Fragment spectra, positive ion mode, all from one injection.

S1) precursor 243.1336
84.0436, 42 (C4H6NO+) | 84.0804, 7 (C5H10N+) | 86.0951, 100 (C5H12N+) | 87.0950, 10 | 95.0620, 4 | 113.1052, 4 | 120.0797, 35 (C8H10N+) | 125.1124, 5 | 129.1053, 5 | 130.0905, 6 | 132.1022, 11 (C6H14NO2+) | 147.1111, 6 (C6H15N2O2+ (loss of C5H4O2)) | 154.0732, 6 | 156.0738, 7 | 197.1278, 56 (C10H17N2O2+ (loss of CH2O2)) | 198.1333, 18 | 199.1789, 5 | 201.1156, 7 | 215.1381, 6 (C10H19N2O3+ (loss of CO)) | 217.1316, 8 | 225.1249, 51 (C11H17N2O3+ (loss of H2O)) | 225.1546, 5 | 226.1276, 6 | 227.1047, 6 | 227.1403, 7 | 228.0656, 5 | 228.1877, 7 | 229.1469, 4
Identity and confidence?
Likely formula C11H18N2O4 ([M+H]+, ion C11H19N2O4+). Estimated probability 0.94. RT 2.0 min.
Chance of each structure for C11H18N2O4 [M+H]+: CC(C)CC1NC(=O)C(CCC(=O)O)NC1=O 0.38; Pyroglutamylleucine, CC(C)CC(NC(=O)C1CCC(=O)N1)C(=O)O 0.06; 3-(5-butan-2-yl-3,6-dioxopiperazin-2-yl)propanoic acid, CCC(C)C1NC(=O)C(CCC(=O)O)NC1=O 0.06; other 0.50

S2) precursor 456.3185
84.0804, 59 (C5H10N+) | 85.0853, 4 | 86.0964, 14 (C5H12N+) | 101.1072, 15 (C5H13N2+) | 110.0712, 4 (C5H8N3+) | 116.0701, 17 (C5H10NO2+) | 129.1022, 55 (C6H13N2O+) | 130.1030, 3 | 136.0767, 4 (C8H10NO+) | 138.1271, 9 (C9H16N+) | 183.1492, 18 (C10H19N2O+) | 197.1294, 8 (C10H17N2O2+) | 197.1653, 30 (C11H21N2O+) | 198.1702, 4 | 200.1784, 7 | 210.1621, 5 | 211.1479, 4 (C16H19+) | 213.1601, 4 (C11H21N2O2+) | 228.1708, 12 (C11H22N3O2+) | 229.1548, 38 (C11H21N2O3+) | 261.1240, 11 | 313.2619, 8 | 323.2444, 10 (C17H31N4O2+) | 324.2335, 4 | 341.2555, 85 (C17H33N4O3+) | 342.2576, 15 | 360.6896, 8 | 456.3184, 100 (C22H42N5O5+ (precursor))
Best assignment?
Likely formula C22H41N5O5 ([M+H]+, ion C22H42N5O5+). Estimated probability 0.99. RT 1.4 min.
Chance of each structure for C22H41N5O5 [M+H]+: CC(C)CC(NC(=O)C(NC(=O)C(N)CCCCN)C(C)C)C(=O)N1CCCC1C(=O)O (in silico) 0.09; CCC(C)C(NC(=O)C(NC(=O)C(N)CCCCN)C(C)C)C(=O)N1CCCC1C(=O)O (in silico) 0.03; other 0.88

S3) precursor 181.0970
84.0436, 5 (C4H6NO+ (loss of C5H7NO)) | 88.9492, 2 | 97.0772, 3 (C5H9N2+ (loss of C4H4O2)) | 107.9415, 2 | 116.0704, 2 (C5H10NO2+ (loss of C4H3N)) | 120.0747, 2 | 125.0706, 32 (C6H9N2O+ (loss of C3H4O)) | 126.0671, 3 | 127.1129, 2 | 130.0464, 2 | 131.9746, 5 | 135.0906, 4 (C8H11N2+ (loss of CH2O2)) | 138.0915, 1 (C8H12NO+ (loss of HNCO)) | 140.0564, 2 | 151.0843, 2 | 152.9792, 2 | 153.1019, 13 (C8H13N2O+ (loss of CO)) | 154.0582, 3 | 157.9783, 1 | 159.9678, 2 | 160.1138, 2 | 163.0858, 2 (C9H11N2O+ (loss of H2O)) | 164.0523, 2 | 164.0726, 2 | 165.0704, 2 | 167.1373, 2 | 172.0283, 2 | 181.0964, 100 (C9H13N2O2+ (precursor))
What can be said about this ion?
Ion formula C9H13N2O2+; adduct and structure open. Possibly formed in the source. Estimated probability 0.97. RT 2.0 min.

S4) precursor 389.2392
84.0441, 9 (C4H6NO+) | 84.0804, 9 (C5H10N+) | 86.0957, 49 (C5H12N+) | 120.0657, 22 (C4H10NO3+) | 129.0999, 34 | 143.1183, 11 (C7H15N2O+) | 147.0740, 7 | 156.0771, 10 (C6H10N3O2+) | 157.0976, 14 (C7H13N2O2+) | 171.1132, 47 (C8H15N2O2+) | 187.1057, 12 (C8H15N2O3+) | 195.1538, 24 | 197.1280, 100 (C10H17N2O2+) | 201.1270, 15 (C14H17O+) | 219.1329, 56 (C9H19N2O4+) | 225.1586, 16 (C12H21N2O2+) | 229.1564, 37 | 230.1624, 7 | 242.1869, 12 (C12H24N3O2+) | 244.1298, 17 (C10H18N3O4+) | 258.1450, 15 (C11H20N3O4+) | 261.1226, 17 (C14H17N2O3+) | 270.1836, 38 | 271.1731, 10 (C12H23N4O3+) | 276.1625, 16 | 370.1949, 8 | 371.2357, 11 | 389.2403, 22 (C17H33N4O6+ (precursor))
Annotation?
Likely formula C17H32N4O6 ([M+H]+, ion C17H33N4O6+). Estimated probability 0.95. RT 1.5 min.

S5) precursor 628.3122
84.0795, 2 (C5H10N+) | 104.0523, 11 (C4H10NS+) | 129.1018, 5 (C6H13N2O+) | 130.0857, 3 (C6H12NO2+) | 136.0735, 1 | 141.1026, 1 (C7H13N2O+) | 147.1129, 7 (C6H15N2O2+) | 155.0805, 1 (C7H11N2O2+) | 169.0959, 1 (C8H13N2O2+) | 183.0766, 1 (C8H11N2O3+) | 226.1559, 3 | 227.1395, 1 | 238.1176, 2 (C11H16N3O3+) | 244.1240, 2 | 244.1654, 21 (C11H22N3O3+) | 245.1703, 2 | 259.1073, 1 | 261.1219, 1 (C14H17N2O3+) | 276.1329, 2 (C14H18N3O3+) | 314.1181, 5 | 315.2018, 3 (C14H27N4O4+) | 316.2047, 1 | 360.6906, 7 | 361.1884, 3 | 361.6909, 1 | 385.1535, 1 (C16H25N4O5S+) | 626.3617, 1 | 628.3115, 100 (C27H46N7O8S+ (precursor))
What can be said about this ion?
Likely formula C27H45N7O8S ([M+H]+, ion C27H46N7O8S+). Class: Polypeptides. Estimated probability 0.93. RT 1.3 min.
Chance of each structure for C27H45N7O8S [M+H]+: CSCCC(NC(=O)C(C)NC(=O)C1CCC(=O)N1)C(=O)NC(C)C(=O)N1CCCC1C(=O)NC(CCCCN)C(=O)O (in silico) 0.20; other 0.80

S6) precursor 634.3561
84.0808, 7 (C5H10N+) | 120.0808, 4 (C8H10N+) | 125.0705, 4 (C6H9N2O+) | 129.1021, 36 (C6H13N2O+) | 130.0493, 4 (C5H8NO3+) | 136.0755, 11 (C8H10NO+) | 147.0765, 17 (C5H11N2O3+) | 181.0972, 12 (C9H13N2O2+) | 210.1598, 3 | 227.1068, 4 | 244.1290, 92 | 244.1650, 7 (C11H22N3O3+) | 245.0987, 4 | 245.1311, 12 | 254.1283, 4 (C15H16N3O+) | 256.1664, 7 | 292.1660, 8 | 328.1667, 9 | 343.1991, 11 | 391.2348, 20 | 392.1640, 4 | 392.2392, 4 | 571.3240, 6 (C29H43N6O6+ (loss of CH5NO2)) | 617.3113, 3 | 634.3569, 100 (C30H48N7O8+ (precursor))
Best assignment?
Likely formula C30H47N7O8 ([M+H]+, ion C30H48N7O8+). Class: Carboxylic acids and derivatives. Estimated probability 0.96. RT 1.5 min.
Chance of each structure for C30H47N7O8 [M+H]+: CC(C)C(NC(=O)C(CCCCN)NC(=O)C(N)Cc1ccc(O)cc1)C(=O)N1CCCC1C(=O)NC(CCC(N)=O)C(=O)O (in silico) 0.21; CC(C)C(NC(=O)C(Cc1ccc(O)cc1)NC(=O)C(N)CCCCN)C(=O)N1CCCC1C(=O)NC(CCC(N)=O)C(=O)O (in silico) 0.04; other 0.75

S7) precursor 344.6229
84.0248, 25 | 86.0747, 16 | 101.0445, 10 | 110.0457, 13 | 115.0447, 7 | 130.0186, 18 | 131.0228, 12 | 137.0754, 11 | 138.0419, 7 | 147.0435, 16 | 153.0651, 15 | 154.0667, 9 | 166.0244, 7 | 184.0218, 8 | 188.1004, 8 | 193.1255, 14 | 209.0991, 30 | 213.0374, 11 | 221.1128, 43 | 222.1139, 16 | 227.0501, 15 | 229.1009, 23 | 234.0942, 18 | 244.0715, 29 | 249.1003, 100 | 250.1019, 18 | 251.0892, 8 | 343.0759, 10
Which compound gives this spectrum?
Unassigned. RT 3.2 min.

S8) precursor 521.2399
107.0487, 7 (C7H7O+) | 136.0759, 16 (C8H10NO+) | 154.0732, 5 | 155.0813, 8 (C7H11N2O2+) | 233.1285, 4 (C13H17N2O2+) | 261.1235, 100 (C14H17N2O3+) | 262.1261, 16
Best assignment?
Ion formula C28H33N4O6+; adduct and structure open. Estimated probability 1.00. RT 1.4 min.

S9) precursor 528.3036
86.0991, 12 | 127.0860, 6 (C6H11N2O+) | 153.1009, 5 (C8H13N2O+) | 171.1125, 12 (C8H15N2O2+) | 183.1503, 71 (C10H19N2O+) | 184.1551, 8 | 199.1086, 8 (C9H15N2O3+) | 211.1422, 26 | 213.1213, 5 | 215.1389, 6 (C10H19N2O3+) | 217.1193, 87 (C9H17N2O4+) | 218.1210, 6 | 244.1310, 18 | 244.1675, 24 | 267.1307, 6 | 268.1683, 6 (C18H22NO+) | 300.1540, 6 (C13H22N3O5+) | 312.1916, 100 (C15H26N3O4+) | 313.1955, 18 | 318.1685, 62 | 319.1645, 6 (C17H23N2O4+) | 341.2201, 58 | 342.2238, 11 | 365.2203, 6 | 510.2892, 10 (C24H40N5O7+ (loss of H2O)) | 525.3401, 21 | 526.3525, 7 | 528.3024, 65 (C24H42N5O8+ (precursor))
Which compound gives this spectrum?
Likely formula C24H41N5O8 ([M+H]+, ion C24H42N5O8+). Estimated probability 0.99. RT 1.6 min.
Chance of each structure for C24H41N5O8 [M+H]+: CCC(C)C(NC(=O)C1CCCN1)C(=O)NC(C(=O)N1CCCC1C(=O)NC(C(=O)O)C(C)O)C(C)O (in silico) 0.08; CC(C)CC(NC(=O)C1CCCN1)C(=O)NC(C(=O)N1CCCC1C(=O)NC(C(=O)O)C(C)O)C(C)O (in silico) 0.05; other 0.87

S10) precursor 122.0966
79.0536, 9 (C6H7+ (loss of C2H5N)) | 103.0545, 6 | 105.0699, 100 (C8H9+ (loss of NH3)) | 106.0734, 17 | 122.0979, 26
Best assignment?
Ion formula C8H12N+; adduct and structure open. Estimated probability 1.00. RT 1.2 min.

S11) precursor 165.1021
80.0493, 1 | 82.0654, 2 (C5H8N+ (loss of C4H5NO)) | 105.0697, 1 | 107.0642, 1 | 121.0763, 10 (C7H9N2+ (loss of C2H4O)) | 122.0841, 43 | 123.0903, 14 | 124.0940, 2 | 125.0754, 1 | 133.0790, 1 | 135.0915, 3 (C8H11N2+ (loss of CH2O)) | 139.1244, 2 | 147.0881, 2 | 165.1013, 100 (C9H13N2O+ (precursor))
Annotation?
Likely formula C9H12N2O ([M+H]+, ion C9H13N2O+). Estimated probability 0.96. RT 2.0 min.

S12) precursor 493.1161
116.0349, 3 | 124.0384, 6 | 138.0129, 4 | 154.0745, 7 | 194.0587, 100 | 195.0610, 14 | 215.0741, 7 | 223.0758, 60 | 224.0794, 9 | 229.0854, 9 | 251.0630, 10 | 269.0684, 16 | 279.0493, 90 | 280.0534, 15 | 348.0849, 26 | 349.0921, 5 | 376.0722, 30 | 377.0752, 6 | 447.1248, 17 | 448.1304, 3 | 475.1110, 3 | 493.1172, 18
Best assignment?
Not annotated. RT 3.1 min.

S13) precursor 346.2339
84.0804, 10 (C5H10N+) | 86.0959, 92 (C5H12N+) | 87.0979, 7 | 110.0692, 9 | 116.0671, 10 | 129.1037, 17 | 171.0956, 7 | 195.1496, 14 (C11H19N2O+) | 199.1521, 13 | 199.1806, 100 (C11H23N2O+) | 200.1390, 6 (C9H18N3O2+) | 211.0311, 6 | 215.1423, 6 (C15H19O+) | 223.1509, 9 | 227.1368, 5 (C11H19N2O3+) | 227.1740, 44 (C12H23N2O2+) | 228.1745, 7 | 233.1519, 14 (C15H21O2+) | 243.1367, 5 | 281.1594, 5 | 288.0956, 5 | 299.1631, 4 | 317.0830, 6 | 317.1777, 4 | 328.1855, 10 | 328.2220, 9 (C16H30N3O4+ (loss of H2O)) | 335.0915, 32 | 344.1710, 5
What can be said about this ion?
Likely formula C16H31N3O5 ([M+H]+, ion C16H32N3O5+). Class: Polypeptides. Estimated probability 0.95. RT 1.5 min.

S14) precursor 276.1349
84.0423, 6 | 84.0783, 4 | 110.0725, 4 | 120.0810, 81 (C8H10N+) | 121.0832, 4 | 130.0650, 19 (C9H8N+) | 131.0676, 9 | 132.0698, 5 | 148.0741, 3 | 186.0920, 6 (C12H12NO+ (loss of C2H6N2O2)) | 231.1131, 67 (C13H15N2O2+ (loss of CH3NO)) | 232.1202, 9 | 259.0648, 4 | 259.1079, 100 (C14H15N2O3+ (loss of NH3)) | 260.1144, 13
Best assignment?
Ion formula C14H18N3O3+; adduct and structure open. Estimated probability 1.00. RT 1.7 min.
Chance of each structure for C14H17N3O3 [M+H]+: Cyclo(S-Phe-S-Gln), NC(=O)CCC1NC(=O)C(Cc2ccccc2)NC1=O 0.30; other 0.70

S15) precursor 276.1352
84.0449, 18 (C4H6NO+) | 86.0965, 3 | 91.0527, 4 (C7H7+) | 120.0809, 100 (C8H10N+) | 121.0841, 10 | 186.0934, 7 | 231.1137, 54 (C13H15N2O2+ (loss of CH3NO)) | 232.1162, 7 | 259.1091, 88 (C14H15N2O3+ (loss of NH3)) | 260.1121, 10 | 276.1362, 7 (C14H18N3O3+ (precursor))
Which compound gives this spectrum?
Ion formula C14H18N3O3+; adduct and structure open. Estimated probability 1.00. RT 1.1 min.
Chance of each structure for C14H17N3O3 [M+H]+: Cyclo(S-Phe-S-Gln), NC(=O)CCC1NC(=O)C(Cc2ccccc2)NC1=O 0.30; other 0.70

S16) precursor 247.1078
86.0950, 7 | 102.0533, 8 (C4H8NO2+) | 110.0670, 4 | 120.0799, 24 (C8H10N+) | 121.0856, 4 | 129.0701, 13 (C10H9+) | 129.1008, 5 | 130.0663, 13 (C9H8N+) | 132.0788, 9 (C9H10N+) | 143.0757, 5 | 144.0809, 13 (C10H10N+) | 146.0596, 9 (C9H8NO+) | 154.0649, 6 (C11H8N+ (loss of C2H7NO3)) | 156.0810, 100 (C11H10N+ (loss of C2H5NO3)) | 157.0838, 9 | 158.0997, 5 | 168.0836, 4 | 174.0919, 26 (C11H12NO+ (loss of C2H3NO2)) | 175.0875, 4 | 184.0772, 9 (C12H10NO+ (loss of CH5NO2)) | 201.1007, 5 (C12H13N2O+ (loss of CH2O2)) | 202.0859, 5 (C12H12NO2+ (loss of CH3NO)) | 212.1154, 4 | 215.1362, 6 | 229.0966, 10 (C13H13N2O2+ (loss of H2O)) | 230.0823, 42 (C13H12NO3+ (loss of NH3)) | 231.0828, 4 | 247.1086, 21 (C13H15N2O3+ (precursor))
Identity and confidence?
Ion formula C13H15N2O3+; adduct and structure open. Estimated probability 1.00. RT 1.3 min.

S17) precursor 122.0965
79.0533, 4 | 103.0588, 5 | 105.0700, 100 (C8H9+ (loss of NH3)) | 106.0708, 3 | 122.0971, 23 (C8H12N+ (precursor))
What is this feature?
Ion formula C8H12N+; adduct and structure open. Estimated probability 1.00. RT 1.7 min.

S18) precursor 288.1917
86.0961, 100 (C5H12N+) | 87.0991, 6 | 118.0852, 8 (C5H12NO2+) | 129.1019, 12 (C6H13N2O+) | 143.1174, 8 (C7H15N2O+) | 157.0967, 3 | 171.1124, 25 (C8H15N2O2+) | 175.1076, 29 (C7H15N2O3+) | 288.1921, 8 (C13H26N3O4+ (precursor))
Annotation?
Likely formula C13H25N3O4 ([M+H]+, ion C13H26N3O4+). Estimated probability 1.00. RT 2.0 min.
Chance of each structure for C13H25N3O4 [M+H]+: Leu-Gly-Val, CC(C)CC(N)C(=O)NCC(=O)NC(C(=O)O)C(C)C 0.28; Ile-Gly-Val, CCC(C)C(N)C(=O)NCC(=O)NC(C(=O)O)C(C)C 0.17; other 0.55

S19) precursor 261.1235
86.0964, 5 | 91.0541, 2 (C7H7+) | 98.0605, 2 (C5H8NO+) | 107.0486, 27 (C7H7O+) | 108.0510, 2 | 113.0704, 3 (C5H9N2O+) | 119.0492, 1 (C8H7O+) | 120.0800, 1 | 130.0653, 1 | 132.0814, 2 | 136.0757, 32 (C8H10NO+) | 137.0758, 2 | 146.0587, 2 | 147.0438, 3 (C9H7O2+) | 153.0651, 2 (C7H9N2O2+) | 154.0735, 9 | 155.0810, 14 (C7H11N2O2+) | 156.0799, 3 | 157.1316, 2 | 188.0708, 5 | 188.1082, 3 (C12H14NO+ (loss of C2H3NO2)) | 197.1303, 1 | 205.0982, 2 | 216.1111, 2 | 233.1292, 7 (C13H17N2O2+ (loss of CO)) | 244.1672, 2 | 245.0935, 2 | 261.1237, 100 (C14H17N2O3+ (precursor))
What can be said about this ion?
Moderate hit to cyclo(tyrosyl-prolyl), O=C1C(Cc2ccc(O)cc2)N=C(O)C2CCCN12; C14H16N2O3 as [M+H]+. The formula is firmer than the structure. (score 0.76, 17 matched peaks). RT 1.3 min.

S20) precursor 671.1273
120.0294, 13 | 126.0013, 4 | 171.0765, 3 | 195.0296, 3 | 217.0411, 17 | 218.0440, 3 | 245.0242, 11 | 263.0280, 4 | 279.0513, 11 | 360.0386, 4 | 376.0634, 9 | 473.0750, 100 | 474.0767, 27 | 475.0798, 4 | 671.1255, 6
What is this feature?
Unassigned. RT 2.8 min.

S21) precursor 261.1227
84.0803, 12 (C5H10N+) | 86.0958, 33 (C5H12N+) | 98.0599, 8 (C5H8NO+) | 107.0492, 36 (C7H7O+) | 110.0679, 7 | 113.0682, 4 | 116.0697, 22 (C5H10NO2+) | 120.0805, 34 (C8H10N+) | 129.1051, 4 | 130.0576, 4 | 136.0747, 47 (C8H10NO+) | 137.0779, 4 | 147.0416, 5 | 147.1131, 5 | 149.0422, 5 | 149.1014, 4 | 154.0720, 16 | 155.0807, 16 (C7H11N2O2+) | 156.0859, 4 | 157.1334, 14 | 170.0589, 9 (C11H8NO+ (loss of C3H9NO2)) | 171.0636, 4 | 171.1125, 5 | 187.1001, 4 | 188.0664, 8 | 233.1301, 14 (C13H17N2O2+ (loss of CO)) | 244.1659, 25 | 261.1227, 100 (C14H17N2O3+ (precursor))
What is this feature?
[M+H]+ of C14H16N2O3: cyclo(tyrosyl-prolyl), O=C1NC(Cc2ccc(O)cc2)C(=O)N2CCCC12, or an isomer much like it. Class: Carboxylic acids and derivatives. Estimated probability 1.00. RT 1.7 min.
Chance of each structure for C14H16N2O3 [M+H]+: cyclo(tyrosyl-prolyl), O=C1NC(Cc2ccc(O)cc2)C(=O)N2CCCC12 1.00; other 0.00

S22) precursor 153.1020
107.0591, 2 (C6H7N2+ (loss of C2H6O)) | 110.0807, 2 | 120.0680, 1 | 121.0753, 1 | 122.0845, 6 | 123.0912, 27 (C7H11N2+ (loss of CH2O)) | 124.0920, 1 | 135.0555, 1 | 135.0917, 32 (C8H11N2+ (loss of H2O)) | 136.0948, 2 | 153.1020, 100 (C8H13N2O+ (precursor))
What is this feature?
Likely formula C8H12N2O ([M+H]+, ion C8H13N2O+). Estimated probability 0.97. RT 1.1 min.
Chance of each structure for C8H12N2O [M+H]+: 2-(3,6-dimethylpyrazin-2-yl)ethanol, Cc1cnc(C)c(CCO)n1 0.30; 2-(5,6-dimethylpyrazin-2-yl)ethanol, Cc1ncc(CCO)nc1C 0.07; Cc1cnc(CCO)c(C)n1 (in silico) 0.06; other 0.57

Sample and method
Organism listed for the study: Escherichia coli
Mass spectrometer: maXis 4G
Preparation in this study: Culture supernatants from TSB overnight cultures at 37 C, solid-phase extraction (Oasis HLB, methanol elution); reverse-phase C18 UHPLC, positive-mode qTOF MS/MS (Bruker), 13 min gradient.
Medium: tryptic soy broth
Material: culture supernatant
Extract: solid-phase extraction, methanol eluate
Study: AMG Bloom Attack
